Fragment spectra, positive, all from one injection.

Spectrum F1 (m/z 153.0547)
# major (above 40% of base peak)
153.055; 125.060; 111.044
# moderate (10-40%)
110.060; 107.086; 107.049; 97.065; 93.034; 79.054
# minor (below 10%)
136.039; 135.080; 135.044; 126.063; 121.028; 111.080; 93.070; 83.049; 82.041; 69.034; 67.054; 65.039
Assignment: Composition C8H9O3+; not identified further. Retention time: 151 s.
Fragment ions: 153.055 C8H9O3+ (precursor); 135.044 C8H7O2+ loss of H2O; 125.060 C7H9O2+ loss of CO; 121.028 C7H5O2+ loss of CH4O; 111.044 C6H7O2+ loss of C2H2O; 107.049 C7H7O+ loss of CH2O2; 97.065 C6H9O+ loss of C2O2; 93.034 C6H5O+ loss of C2H4O2; 83.049 C5H7O+ loss of C3H2O2; 79.054 C6H7+ loss of C2H2O3; 69.034 C4H5O+ loss of C4H4O2; 67.054 C5H7+ loss of C3H2O3; 65.039 C5H5+ loss of C3H4O3

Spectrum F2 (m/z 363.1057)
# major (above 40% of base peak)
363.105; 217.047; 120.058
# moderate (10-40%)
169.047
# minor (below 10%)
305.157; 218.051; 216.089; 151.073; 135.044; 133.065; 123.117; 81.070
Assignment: Likely formula C16H20O8 ([M+Na]+, ion C16H20NaO8+). Retention time: 149 s.
Fragment ions: 363.105 C16H20NaO8+ (precursor); 217.047 C10H10NaO4+ loss of C6H10O4; 169.047 C6H10NaO4+ loss of C10H10O4; 151.073 C7H12NaO2+; 135.044 C8H7O2+; 133.065 C9H9O+; 123.117 C9H15+; 120.058 C8H8O+•; 81.070 C6H9+

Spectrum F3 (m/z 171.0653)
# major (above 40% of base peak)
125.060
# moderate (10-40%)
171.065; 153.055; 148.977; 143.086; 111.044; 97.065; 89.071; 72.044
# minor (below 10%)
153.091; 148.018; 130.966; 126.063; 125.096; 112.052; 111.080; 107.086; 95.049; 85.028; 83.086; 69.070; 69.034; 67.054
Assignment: Likely formula C8H10O4 ([M+H]+, ion C8H11O4+). Retention time: 150 s.
Ranked candidates for C8H10O4 [M+H]+: Penicillic acid, C=C(C)C(=O)C(=CC(=O)O)OC (0.15); 5-hydroxy-4-methoxy-5-prop-1-en-2-ylfuran-2-one, C=C(C)C1(O)OC(=O)C=C1OC (0.06); other (0.79)
Fragment ions: 171.065 C8H11O4+ (precursor); 153.055 C8H9O3+ loss of H2O; 125.060 C7H9O2+ loss of CH2O2; 111.044 C6H7O2+ loss of C2H4O2; 97.065 C6H9O+ loss of C2H2O3; 95.049 C6H7O+ loss of C2H4O3; 85.028 C4H5O2+ loss of C4H6O2; 83.086 C6H11+ loss of C2O4; 69.070 C5H9+ loss of C3H2O4; 69.034 C4H5O+ loss of C4H6O3; 67.054 C5H7+ loss of C3H4O4

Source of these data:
Species: Alternaria
Acquired on: Q Exactive
This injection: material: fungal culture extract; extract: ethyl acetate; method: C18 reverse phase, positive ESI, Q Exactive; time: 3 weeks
Title: Chemical and Genetic Fungal Diversity
Tags: LCMS, ALTERNARIA
